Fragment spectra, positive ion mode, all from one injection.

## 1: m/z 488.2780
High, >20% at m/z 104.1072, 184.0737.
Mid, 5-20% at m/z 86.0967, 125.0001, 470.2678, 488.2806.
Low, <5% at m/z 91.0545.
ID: lysophosphatidylcholine; LPC 16:4; C24H42NO7P; [M+H]+. The chain is known only by its carbons and double bonds. RT = 8.5 min.
Fragment ions: m/z 488.2806 C24H43NO7P+ precursor | m/z 470.2678 C24H41NO6P+ | m/z 184.0737 C5H15NO4P+ | m/z 125.0001 C2H6O4P+ | m/z 104.1072 C5H14NO+ | m/z 86.0967 C5H12N+

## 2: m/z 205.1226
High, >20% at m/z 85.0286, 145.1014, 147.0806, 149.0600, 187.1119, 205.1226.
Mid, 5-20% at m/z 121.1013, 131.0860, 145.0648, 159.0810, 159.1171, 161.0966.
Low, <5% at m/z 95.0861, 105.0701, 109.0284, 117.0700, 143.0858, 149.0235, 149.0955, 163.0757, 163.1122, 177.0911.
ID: Composition C13H17O2+; not identified further. RT = 8.5 min.
Fragment ions: m/z 205.1226 C13H17O2+ precursor | m/z 187.1119 C13H15O+ | m/z 177.0911 C11H13O2+ | m/z 163.1122 C11H15O+ | m/z 161.0966 C11H13O+ | m/z 159.1171 C12H15+ | m/z 159.0810 C11H11O+ | m/z 149.0600 C9H9O2+ | m/z 147.0806 C10H11O+ | m/z 145.1014 C11H13+ | m/z 145.0648 C10H9O+ | m/z 131.0860 C10H11+ | m/z 121.1013 C9H13+ | m/z 117.0700 C9H9+ | m/z 105.0701 C8H9+ | m/z 85.0286 C4H5O2+

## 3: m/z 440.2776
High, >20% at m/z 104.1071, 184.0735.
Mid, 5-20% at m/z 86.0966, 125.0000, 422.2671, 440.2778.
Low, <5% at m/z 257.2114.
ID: Level 3: LPC 12:0 | C20H42NO7P | [M+H]+. RT = 8.5 min.
Fragment ions: m/z 440.2778 C20H43NO7P+ precursor | m/z 422.2671 C20H41NO6P+ | m/z 257.2114 C15H29O3+ | m/z 184.0735 C5H15NO4P+ | m/z 125.0000 C2H6O4P+ | m/z 104.1071 C5H14NO+ | m/z 86.0966 C5H12N+

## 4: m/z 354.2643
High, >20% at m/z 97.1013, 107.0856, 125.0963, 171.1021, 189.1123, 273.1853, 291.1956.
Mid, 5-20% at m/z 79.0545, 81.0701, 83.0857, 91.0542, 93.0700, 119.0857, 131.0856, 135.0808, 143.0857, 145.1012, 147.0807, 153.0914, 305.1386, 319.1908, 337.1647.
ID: C20H36NO4+; most likely C20H32O4 as [M+NH4]+. No structure assigned. RT = 8.6 min.
Fragment ions: m/z 291.1956 C18H27O3+ | m/z 273.1853 C18H25O2+ | m/z 189.1123 C9H17O4+ | m/z 171.1021 C9H15O3+ | m/z 153.0914 C9H13O2+ | m/z 147.0807 C10H11O+ | m/z 145.1012 C11H13+ | m/z 143.0857 C11H11+ | m/z 135.0808 C9H11O+ | m/z 131.0856 C10H11+ | m/z 125.0963 C8H13O+ | m/z 119.0857 C9H11+ | m/z 107.0856 C8H11+ | m/z 97.1013 C7H13+ | m/z 93.0700 C7H9+ | m/z 91.0542 C7H7+ | m/z 83.0857 C6H11+ | m/z 81.0701 C6H9+ | m/z 79.0545 C6H7+

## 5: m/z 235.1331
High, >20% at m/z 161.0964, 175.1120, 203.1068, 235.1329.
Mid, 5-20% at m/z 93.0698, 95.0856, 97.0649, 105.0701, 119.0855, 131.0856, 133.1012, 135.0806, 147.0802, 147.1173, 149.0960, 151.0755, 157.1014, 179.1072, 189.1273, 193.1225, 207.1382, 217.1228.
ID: Composition C14H19O3+; not identified further. RT = 8.6 min.
Fragment ions: m/z 235.1329 C14H19O3+ precursor | m/z 217.1228 C14H17O2+ | m/z 207.1382 C13H19O2+ | m/z 203.1068 C13H15O2+ | m/z 193.1225 C12H17O2+ | m/z 189.1273 C13H17O+ | m/z 179.1072 C11H15O2+ | m/z 175.1120 C12H15O+ | m/z 161.0964 C11H13O+ | m/z 157.1014 C12H13+ | m/z 151.0755 C9H11O2+ | m/z 149.0960 C10H13O+ | m/z 147.1173 C11H15+ | m/z 147.0802 C10H11O+ | m/z 135.0806 C9H11O+ | m/z 133.1012 C10H13+ | m/z 131.0856 C10H11+ | m/z 119.0855 C9H11+ | m/z 105.0701 C8H9+ | m/z 97.0649 C6H9O+ | m/z 95.0856 C7H11+ | m/z 93.0698 C7H9+

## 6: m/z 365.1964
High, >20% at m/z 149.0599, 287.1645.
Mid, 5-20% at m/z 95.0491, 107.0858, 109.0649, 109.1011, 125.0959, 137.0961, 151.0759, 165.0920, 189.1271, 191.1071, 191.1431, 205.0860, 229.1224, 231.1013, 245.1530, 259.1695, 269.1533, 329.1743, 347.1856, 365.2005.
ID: C20H29O6+; most likely C20H28O6 as [M+H]+. No structure assigned. RT = 8.6 min.
Candidates for C20H28O6 [M+H]+, with the chance of each: CC(=O)OC1CCC(C)(C)C2(O)C(O)C3C(=O)C4=C(CC3CC12)OCC4, p=0.10 | COC(=O)C1(C)CCCC2(C)C1CCC1(O)OC12CCC1=CCOC1=O, p=0.04 | other, p=0.86
Fragment ions: m/z 365.2005 C20H29O6+ precursor | m/z 347.1856 C20H27O5+ | m/z 329.1743 C20H25O4+ | m/z 287.1645 C18H23O3+ | m/z 269.1533 C18H21O2+ | m/z 259.1695 C17H23O2+ | m/z 231.1013 C14H15O3+ | m/z 229.1224 C15H17O2+ | m/z 205.0860 C12H13O3+ | m/z 191.1431 C13H19O+ | m/z 191.1071 C12H15O2+ | m/z 189.1271 C13H17O+ | m/z 165.0920 C10H13O2+ | m/z 151.0759 C9H11O2+ | m/z 149.0599 C9H9O2+ | m/z 137.0961 C9H13O+ | m/z 125.0959 C8H13O+ | m/z 109.1011 C8H13+ | m/z 109.0649 C7H9O+ | m/z 107.0858 C8H11+ | m/z 95.0491 C6H7O+

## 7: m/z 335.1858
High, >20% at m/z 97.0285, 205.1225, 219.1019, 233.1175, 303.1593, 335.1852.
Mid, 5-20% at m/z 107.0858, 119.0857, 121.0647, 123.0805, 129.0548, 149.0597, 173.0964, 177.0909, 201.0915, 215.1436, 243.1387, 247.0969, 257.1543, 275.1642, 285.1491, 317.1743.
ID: Composition C19H27O5+; not identified further. RT = 8.6 min.
Fragment ions: m/z 335.1852 C19H27O5+ precursor | m/z 317.1743 C19H25O4+ | m/z 303.1593 C18H23O4+ | m/z 285.1491 C18H21O3+ | m/z 275.1642 C17H23O3+ | m/z 257.1543 C17H21O2+ | m/z 247.0969 C14H15O4+ | m/z 243.1387 C16H19O2+ | m/z 233.1175 C14H17O3+ | m/z 219.1019 C13H15O3+ | m/z 215.1436 C15H19O+ | m/z 205.1225 C13H17O2+ | m/z 201.0915 C13H13O2+ | m/z 177.0909 C11H13O2+ | m/z 173.0964 C12H13O+ | m/z 149.0597 C9H9O2+ | m/z 129.0548 C6H9O3+ | m/z 123.0805 C8H11O+ | m/z 121.0647 C8H9O+ | m/z 119.0857 C9H11+ | m/z 107.0858 C8H11+ | m/z 97.0285 C5H5O2+

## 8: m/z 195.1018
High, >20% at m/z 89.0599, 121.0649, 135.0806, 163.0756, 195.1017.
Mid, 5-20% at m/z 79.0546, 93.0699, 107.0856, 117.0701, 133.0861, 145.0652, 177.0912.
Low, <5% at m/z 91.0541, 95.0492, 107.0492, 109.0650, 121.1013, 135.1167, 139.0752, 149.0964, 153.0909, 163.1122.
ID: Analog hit: Vanylglycol | COc1cc(C(O)CO)ccc1O | [M+H-H2O]+ | delta +28.0313 | +C2H4. That gives C11H15O3+. Treat the relationship as a lead only. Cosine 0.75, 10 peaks. RT = 8.6 min.
Fragment ions: m/z 195.1017 C11H15O3+ precursor | m/z 177.0912 C11H13O2+ | m/z 163.0756 C10H11O2+ | m/z 153.0909 C9H13O2+ | m/z 149.0964 C10H13O+ | m/z 139.0752 C8H11O2+ | m/z 135.0806 C9H11O+ | m/z 121.0649 C8H9O+ | m/z 107.0856 C8H11+ | m/z 107.0492 C7H7O+ | m/z 95.0492 C6H7O+ | m/z 91.0541 C7H7+ | m/z 79.0546 C6H7+

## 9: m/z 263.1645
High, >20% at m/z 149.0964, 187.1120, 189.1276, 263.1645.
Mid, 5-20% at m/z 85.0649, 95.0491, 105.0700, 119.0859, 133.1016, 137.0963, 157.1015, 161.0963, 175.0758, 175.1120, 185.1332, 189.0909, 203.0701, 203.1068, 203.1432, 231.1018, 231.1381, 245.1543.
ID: C16H23O3+; most likely C16H22O3 as [M+H]+. No structure assigned. RT = 8.6 min.
Fragment ions: m/z 263.1645 C16H23O3+ precursor | m/z 245.1543 C16H21O2+ | m/z 231.1381 C15H19O2+ | m/z 203.1432 C14H19O+ | m/z 203.1068 C13H15O2+ | m/z 189.1276 C13H17O+ | m/z 189.0909 C12H13O2+ | m/z 187.1120 C13H15O+ | m/z 185.1332 C14H17+ | m/z 175.1120 C12H15O+ | m/z 175.0758 C11H11O2+ | m/z 161.0963 C11H13O+ | m/z 157.1015 C12H13+ | m/z 149.0964 C10H13O+ | m/z 137.0963 C9H13O+ | m/z 133.1016 C10H13+ | m/z 119.0859 C9H11+ | m/z 105.0700 C8H9+ | m/z 95.0491 C6H7O+ | m/z 85.0649 C5H9O+

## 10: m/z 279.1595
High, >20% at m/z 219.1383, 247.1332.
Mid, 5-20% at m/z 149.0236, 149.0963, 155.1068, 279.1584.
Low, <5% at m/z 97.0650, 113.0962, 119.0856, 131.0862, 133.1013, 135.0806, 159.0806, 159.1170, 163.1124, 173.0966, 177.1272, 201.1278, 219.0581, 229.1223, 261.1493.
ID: C16H23O4+; most likely C16H22O4 as [M+H]+. No structure assigned. RT = 8.6 min.
Fragment ions: m/z 279.1584 C16H23O4+ precursor | m/z 247.1332 C15H19O3+ | m/z 219.1383 C14H19O2+ | m/z 201.1278 C14H17O+ | m/z 155.1068 C9H15O2+ | m/z 149.0963 C10H13O+ | m/z 149.0236 C8H5O3+

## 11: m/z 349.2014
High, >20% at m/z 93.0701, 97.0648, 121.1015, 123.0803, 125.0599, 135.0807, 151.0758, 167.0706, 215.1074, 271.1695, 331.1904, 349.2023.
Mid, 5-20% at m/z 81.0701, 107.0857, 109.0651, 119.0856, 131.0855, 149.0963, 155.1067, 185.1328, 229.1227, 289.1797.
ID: Composition C20H29O5+; not identified further. RT = 8.6 min.
Fragment ions: m/z 349.2023 C20H29O5+ precursor | m/z 331.1904 C20H27O4+ | m/z 289.1797 C18H25O3+ | m/z 271.1695 C18H23O2+ | m/z 229.1227 C15H17O2+ | m/z 215.1074 C14H15O2+ | m/z 185.1328 C14H17+ | m/z 167.0706 C9H11O3+ | m/z 155.1067 C9H15O2+ | m/z 151.0758 C9H11O2+ | m/z 149.0963 C10H13O+ | m/z 135.0807 C9H11O+ | m/z 131.0855 C10H11+ | m/z 125.0599 C7H9O2+ | m/z 123.0803 C8H11O+ | m/z 121.1015 C9H13+ | m/z 119.0856 C9H11+ | m/z 109.0651 C7H9O+ | m/z 107.0857 C8H11+ | m/z 97.0648 C6H9O+ | m/z 93.0701 C7H9+ | m/z 81.0701 C6H9+

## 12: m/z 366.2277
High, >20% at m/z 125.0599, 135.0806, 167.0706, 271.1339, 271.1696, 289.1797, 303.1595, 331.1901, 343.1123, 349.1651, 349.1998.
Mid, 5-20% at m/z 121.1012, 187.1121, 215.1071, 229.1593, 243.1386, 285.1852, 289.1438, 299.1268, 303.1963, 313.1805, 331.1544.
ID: C20H32NO5+; most likely C20H28O5 as [M+NH4]+. No structure assigned. RT = 8.6 min.
Candidates for C20H28O5 [M+NH4]+, with the chance of each: COC(=O)C1(C)CCCC2(C)C(CCC3=CCOC3=O)=C(O)CCC12, p=0.11 | COC(=O)C1(C)CCCC2(C)C(=O)CCC3C(=O)C=C(CCC21)C3O, p=0.08 | COC(=O)CC1CCC2C3CC(=O)CC3(C)CCC2C12COC(=O)C2, p=0.04 | COC(=O)C1(C)CCCC2(C)C1CCC13CC(CCC12)C(=O)OC3=O, p=0.03 | other, p=0.74
Fragment ions: m/z 331.1901 C20H27O4+ | m/z 313.1805 C20H25O3+ | m/z 303.1963 C19H27O3+ | m/z 303.1595 C18H23O4+ | m/z 289.1797 C18H25O3+ | m/z 289.1438 C17H21O4+ | m/z 285.1852 C19H25O2+ | m/z 271.1696 C18H23O2+ | m/z 271.1339 C17H19O3+ | m/z 229.1593 C16H21O+ | m/z 187.1121 C13H15O+ | m/z 167.0706 C9H11O3+ | m/z 135.0806 C9H11O+ | m/z 125.0599 C7H9O2+ | m/z 121.1012 C9H13+

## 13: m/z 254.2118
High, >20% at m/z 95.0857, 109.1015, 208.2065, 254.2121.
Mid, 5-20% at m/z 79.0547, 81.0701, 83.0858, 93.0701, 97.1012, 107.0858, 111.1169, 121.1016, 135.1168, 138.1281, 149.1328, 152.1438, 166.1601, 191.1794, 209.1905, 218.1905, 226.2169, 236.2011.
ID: Composition C15H28NO2+; not identified further. RT = 8.6 min.
Fragment ions: m/z 254.2121 C15H28NO2+ precursor | m/z 236.2011 C15H26NO+ | m/z 226.2169 C14H28NO+ | m/z 218.1905 C15H24N+ | m/z 209.1905 C14H25O+ | m/z 208.2065 C14H26N+ | m/z 191.1794 C14H23+ | m/z 166.1601 C11H20N+ | m/z 152.1438 C10H18N+ | m/z 149.1328 C11H17+ | m/z 138.1281 C9H16N+ | m/z 135.1168 C10H15+ | m/z 121.1016 C9H13+ | m/z 111.1169 C8H15+ | m/z 109.1015 C8H13+ | m/z 107.0858 C8H11+ | m/z 97.1012 C7H13+ | m/z 95.0857 C7H11+ | m/z 93.0701 C7H9+ | m/z 83.0858 C6H11+ | m/z 81.0701 C6H9+ | m/z 79.0547 C6H7+

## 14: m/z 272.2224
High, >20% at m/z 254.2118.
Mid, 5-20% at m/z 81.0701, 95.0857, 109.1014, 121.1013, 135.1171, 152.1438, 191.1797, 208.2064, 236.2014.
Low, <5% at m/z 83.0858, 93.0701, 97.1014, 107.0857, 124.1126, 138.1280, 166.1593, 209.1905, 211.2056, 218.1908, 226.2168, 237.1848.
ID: C15H30NO3+; most likely C15H29NO3 as [M+H]+. No structure assigned. RT = 8.7 min.
Candidates for C15H29NO3 [M+H]+, with the chance of each: 15-amino-15-oxopentadecanoic acid, NC(=O)CCCCCCCCCCCCCC(=O)O (in silico), p=0.16 | other, p=0.84
Fragment ions: m/z 254.2118 C15H28NO2+ | m/z 237.1848 C15H25O2+ | m/z 236.2014 C15H26NO+ | m/z 226.2168 C14H28NO+ | m/z 211.2056 C14H27O+ | m/z 208.2064 C14H26N+ | m/z 191.1797 C14H23+ | m/z 152.1438 C10H18N+ | m/z 138.1280 C9H16N+ | m/z 135.1171 C10H15+ | m/z 121.1013 C9H13+ | m/z 109.1014 C8H13+ | m/z 95.0857 C7H11+ | m/z 81.0701 C6H9+

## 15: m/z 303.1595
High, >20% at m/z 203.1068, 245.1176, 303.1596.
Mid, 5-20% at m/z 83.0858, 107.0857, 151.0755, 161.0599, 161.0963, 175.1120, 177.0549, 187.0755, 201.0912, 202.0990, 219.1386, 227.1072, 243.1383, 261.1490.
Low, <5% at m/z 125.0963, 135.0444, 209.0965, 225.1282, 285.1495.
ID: Composition C18H23O4+; not identified further. RT = 8.7 min.
Fragment ions: m/z 303.1596 C18H23O4+ precursor | m/z 285.1495 C18H21O3+ | m/z 261.1490 C16H21O3+ | m/z 245.1176 C15H17O3+ | m/z 243.1383 C16H19O2+ | m/z 227.1072 C15H15O2+ | m/z 225.1282 C16H17O+ | m/z 219.1386 C14H19O2+ | m/z 209.0965 C15H13O+ | m/z 203.1068 C13H15O2+ | m/z 202.0990 C13H14O2+• | m/z 201.0912 C13H13O2+ | m/z 187.0755 C12H11O2+ | m/z 177.0549 C10H9O3+ | m/z 175.1120 C12H15O+ | m/z 161.0963 C11H13O+ | m/z 161.0599 C10H9O2+ | m/z 151.0755 C9H11O2+ | m/z 135.0444 C8H7O2+ | m/z 125.0963 C8H13O+ | m/z 107.0857 C8H11+ | m/z 83.0858 C6H11+

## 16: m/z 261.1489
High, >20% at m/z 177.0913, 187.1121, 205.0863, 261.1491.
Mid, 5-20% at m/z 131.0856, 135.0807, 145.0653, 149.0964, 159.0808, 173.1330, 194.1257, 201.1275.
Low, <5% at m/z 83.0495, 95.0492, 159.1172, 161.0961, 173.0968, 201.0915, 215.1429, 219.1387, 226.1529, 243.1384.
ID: Composition C16H21O3+; not identified further. May be an in-source fragment of scan 15. RT = 8.7 min.
Fragment ions: m/z 261.1491 C16H21O3+ precursor | m/z 243.1384 C16H19O2+ | m/z 219.1387 C14H19O2+ | m/z 215.1429 C15H19O+ | m/z 205.0863 C12H13O3+ | m/z 201.1275 C14H17O+ | m/z 201.0915 C13H13O2+ | m/z 187.1121 C13H15O+ | m/z 177.0913 C11H13O2+ | m/z 173.1330 C13H17+ | m/z 173.0968 C12H13O+ | m/z 161.0961 C11H13O+ | m/z 159.1172 C12H15+ | m/z 159.0808 C11H11O+ | m/z 149.0964 C10H13O+ | m/z 145.0653 C10H9O+ | m/z 135.0807 C9H11O+ | m/z 131.0856 C10H11+ | m/z 95.0492 C6H7O+ | m/z 83.0495 C5H7O+

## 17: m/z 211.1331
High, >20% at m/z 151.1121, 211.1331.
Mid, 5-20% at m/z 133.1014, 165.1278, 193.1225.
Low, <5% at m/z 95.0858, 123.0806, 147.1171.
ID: C12H19O3+; most likely C12H18O3 as [M+H]+. No structure assigned. RT = 8.7 min.
Candidates for C12H18O3 [M+H]+, with the chance of each: Jasmonic acid, CCC=CCC1C(=O)CCC1CC(=O)O, p=0.21 | CCCc1oc(CCC(=O)O)c(C)c1C (in silico), p=0.09 | other, p=0.70
Fragment ions: m/z 211.1331 C12H19O3+ precursor | m/z 193.1225 C12H17O2+ | m/z 165.1278 C11H17O+ | m/z 151.1121 C10H15O+ | m/z 133.1014 C10H13+

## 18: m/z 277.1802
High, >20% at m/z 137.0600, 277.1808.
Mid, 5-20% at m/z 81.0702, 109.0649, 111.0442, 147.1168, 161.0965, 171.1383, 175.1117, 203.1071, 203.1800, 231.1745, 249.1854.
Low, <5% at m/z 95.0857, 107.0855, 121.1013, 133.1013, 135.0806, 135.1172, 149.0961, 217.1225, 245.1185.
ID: Composition C17H25O3+; not identified further. RT = 8.7 min.
Fragment ions: m/z 277.1808 C17H25O3+ precursor | m/z 249.1854 C16H25O2+ | m/z 231.1745 C16H23O+ | m/z 217.1225 C14H17O2+ | m/z 203.1800 C15H23+ | m/z 203.1071 C13H15O2+ | m/z 175.1117 C12H15O+ | m/z 171.1383 C10H19O2+ | m/z 161.0965 C11H13O+ | m/z 149.0961 C10H13O+ | m/z 147.1168 C11H15+ | m/z 137.0600 C8H9O2+ | m/z 135.1172 C10H15+ | m/z 135.0806 C9H11O+ | m/z 133.1013 C10H13+ | m/z 121.1013 C9H13+ | m/z 111.0442 C6H7O2+ | m/z 109.0649 C7H9O+ | m/z 107.0855 C8H11+ | m/z 95.0857 C7H11+ | m/z 81.0702 C6H9+

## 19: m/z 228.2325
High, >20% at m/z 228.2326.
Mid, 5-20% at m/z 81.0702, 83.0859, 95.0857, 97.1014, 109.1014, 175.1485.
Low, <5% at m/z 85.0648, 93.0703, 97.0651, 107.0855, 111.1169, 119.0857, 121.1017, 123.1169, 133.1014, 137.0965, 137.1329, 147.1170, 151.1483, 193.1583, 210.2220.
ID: C14H30NO+; most likely C14H29NO as [M+H]+. No structure assigned. RT = 8.7 min.
Fragment ions: m/z 228.2326 C14H30NO+ precursor | m/z 210.2220 C14H28N+ | m/z 151.1483 C11H19+ | m/z 123.1169 C9H15+ | m/z 121.1017 C9H13+ | m/z 111.1169 C8H15+ | m/z 109.1014 C8H13+ | m/z 107.0855 C8H11+ | m/z 97.1014 C7H13+ | m/z 97.0651 C6H9O+ | m/z 95.0857 C7H11+ | m/z 93.0703 C7H9+ | m/z 85.0648 C5H9O+ | m/z 83.0859 C6H11+ | m/z 81.0702 C6H9+

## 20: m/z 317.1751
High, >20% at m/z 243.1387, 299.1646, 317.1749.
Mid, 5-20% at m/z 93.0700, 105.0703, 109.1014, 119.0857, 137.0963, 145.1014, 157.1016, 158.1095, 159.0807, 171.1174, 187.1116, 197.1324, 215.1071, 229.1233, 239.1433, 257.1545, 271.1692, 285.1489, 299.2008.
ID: Composition C19H25O4+; not identified further. RT = 8.8 min.
Candidates, with the chance of each: Nagilactone f, CC(C)C1OC(=O)C=C2C1=CC1OC(=O)C3(C)CCCC2(C)C13 as [M+H]+, p=0.04 | gibberellin A9, C=C1CC23CC1CCC2C12CCCC(C)(C(=O)O1)C2C3C(=O)O as [M+H]+, p=0.04 | COC1=CC2C(=O)C3(C=C(C)C(O)C3(O)C1O)CCC1C2C1(C)C as [M+H-H2O]+, p=0.04 | CC1=C2C=C3CCC4C(C)(C)OC(=O)CC4(C)C3CC2OC1=O as [M+H]+, p=0.03 | other, p=0.85
Fragment ions: m/z 317.1749 C19H25O4+ precursor | m/z 299.1646 C19H23O3+ | m/z 285.1489 C18H21O3+ | m/z 271.1692 C18H23O2+ | m/z 257.1545 C17H21O2+ | m/z 243.1387 C16H19O2+ | m/z 239.1433 C17H19O+ | m/z 229.1233 C15H17O2+ | m/z 215.1071 C14H15O2+ | m/z 197.1324 C15H17+ | m/z 187.1116 C13H15O+ | m/z 171.1174 C13H15+ | m/z 159.0807 C11H11O+ | m/z 158.1095 C12H14+• | m/z 157.1016 C12H13+ | m/z 145.1014 C11H13+ | m/z 137.0963 C9H13O+ | m/z 119.0857 C9H11+ | m/z 109.1014 C8H13+ | m/z 105.0703 C8H9+ | m/z 93.0700 C7H9+

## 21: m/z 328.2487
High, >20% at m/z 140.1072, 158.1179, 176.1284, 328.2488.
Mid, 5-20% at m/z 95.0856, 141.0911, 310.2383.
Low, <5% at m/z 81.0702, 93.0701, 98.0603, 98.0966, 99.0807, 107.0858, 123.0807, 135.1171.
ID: C18H33NO4, [M+H]+: CC(C)CC1NC(=O)CCCCCCCC(C)OC(=O)CC1O or an isomer (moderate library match). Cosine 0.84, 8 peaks. RT = 8.8 min.
Fragment ions: m/z 328.2488 C18H34NO4+ precursor | m/z 310.2383 C18H32NO3+ | m/z 176.1284 C8H18NO3+ | m/z 158.1179 C8H16NO2+ | m/z 140.1072 C8H14NO+ | m/z 135.1171 C10H15+ | m/z 123.0807 C8H11O+ | m/z 107.0858 C8H11+

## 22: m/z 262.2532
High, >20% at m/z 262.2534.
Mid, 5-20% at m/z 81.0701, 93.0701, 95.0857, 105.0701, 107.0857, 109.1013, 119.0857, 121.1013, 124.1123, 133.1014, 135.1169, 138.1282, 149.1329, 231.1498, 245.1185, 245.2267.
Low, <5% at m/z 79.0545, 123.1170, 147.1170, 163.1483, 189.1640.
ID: Composition C18H32N+; not identified further. RT = 8.8 min.
Fragment ions: m/z 262.2534 C18H32N+ precursor | m/z 245.2267 C18H29+ | m/z 189.1640 C14H21+ | m/z 163.1483 C12H19+ | m/z 149.1329 C11H17+ | m/z 147.1170 C11H15+ | m/z 138.1282 C9H16N+ | m/z 135.1169 C10H15+ | m/z 133.1014 C10H13+ | m/z 124.1123 C8H14N+ | m/z 123.1170 C9H15+ | m/z 121.1013 C9H13+ | m/z 119.0857 C9H11+ | m/z 109.1013 C8H13+ | m/z 107.0857 C8H11+ | m/z 105.0701 C8H9+ | m/z 95.0857 C7H11+ | m/z 93.0701 C7H9+ | m/z 81.0701 C6H9+ | m/z 79.0545 C6H7+

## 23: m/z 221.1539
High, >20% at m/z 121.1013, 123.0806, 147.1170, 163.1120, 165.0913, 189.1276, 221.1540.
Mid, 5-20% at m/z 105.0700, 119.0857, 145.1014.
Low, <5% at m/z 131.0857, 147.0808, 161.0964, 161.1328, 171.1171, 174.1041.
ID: Composition C14H21O2+; not identified further. RT = 8.8 min.
Fragment ions: m/z 221.1540 C14H21O2+ precursor | m/z 189.1276 C13H17O+ | m/z 171.1171 C13H15+ | m/z 165.0913 C10H13O2+ | m/z 163.1120 C11H15O+ | m/z 147.1170 C11H15+ | m/z 145.1014 C11H13+ | m/z 131.0857 C10H11+ | m/z 123.0806 C8H11O+ | m/z 121.1013 C9H13+ | m/z 119.0857 C9H11+ | m/z 105.0700 C8H9+

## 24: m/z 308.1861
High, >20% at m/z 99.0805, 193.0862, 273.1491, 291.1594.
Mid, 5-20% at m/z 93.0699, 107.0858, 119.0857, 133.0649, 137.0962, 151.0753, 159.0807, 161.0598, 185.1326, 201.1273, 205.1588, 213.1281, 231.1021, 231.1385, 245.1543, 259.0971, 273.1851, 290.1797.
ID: C17H26NO4+; most likely C17H22O4 as [M+NH4]+. No structure assigned. RT = 8.8 min.
Fragment ions: m/z 291.1594 C17H23O4+ | m/z 273.1491 C17H21O3+ | m/z 245.1543 C16H21O2+ | m/z 231.1385 C15H19O2+ | m/z 231.1021 C14H15O3+ | m/z 213.1281 C15H17O+ | m/z 205.1588 C14H21O+ | m/z 201.1273 C14H17O+ | m/z 193.0862 C11H13O3+ | m/z 185.1326 C14H17+ | m/z 161.0598 C10H9O2+ | m/z 159.0807 C11H11O+ | m/z 151.0753 C9H11O2+ | m/z 137.0962 C9H13O+ | m/z 133.0649 C9H9O+ | m/z 119.0857 C9H11+ | m/z 107.0858 C8H11+ | m/z 99.0805 C6H11O+ | m/z 93.0699 C7H9+

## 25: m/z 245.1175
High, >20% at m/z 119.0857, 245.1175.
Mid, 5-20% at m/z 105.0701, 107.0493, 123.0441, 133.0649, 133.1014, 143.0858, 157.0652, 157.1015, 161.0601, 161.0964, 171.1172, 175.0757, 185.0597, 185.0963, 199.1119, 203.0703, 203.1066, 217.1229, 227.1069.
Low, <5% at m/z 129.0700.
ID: Composition C15H17O3+; not identified further. RT = 8.8 min.
Fragment ions: m/z 245.1175 C15H17O3+ precursor | m/z 227.1069 C15H15O2+ | m/z 217.1229 C14H17O2+ | m/z 203.1066 C13H15O2+ | m/z 203.0703 C12H11O3+ | m/z 199.1119 C14H15O+ | m/z 185.0963 C13H13O+ | m/z 185.0597 C12H9O2+ | m/z 175.0757 C11H11O2+ | m/z 171.1172 C13H15+ | m/z 161.0964 C11H13O+ | m/z 161.0601 C10H9O2+ | m/z 157.1015 C12H13+ | m/z 157.0652 C11H9O+ | m/z 143.0858 C11H11+ | m/z 133.1014 C10H13+ | m/z 133.0649 C9H9O+ | m/z 129.0700 C10H9+ | m/z 123.0441 C7H7O2+ | m/z 119.0857 C9H11+ | m/z 107.0493 C7H7O+ | m/z 105.0701 C8H9+

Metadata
Source given for the study: Ocean Environmental Samples
MS platform: Q Exactive
Study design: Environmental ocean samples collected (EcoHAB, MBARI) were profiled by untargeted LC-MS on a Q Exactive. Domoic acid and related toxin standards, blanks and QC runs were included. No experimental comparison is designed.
Method: Q Exactive
Data set: 220420 EcoHABMBARI0421 EnvMetabOrbi
Tags: Ocean
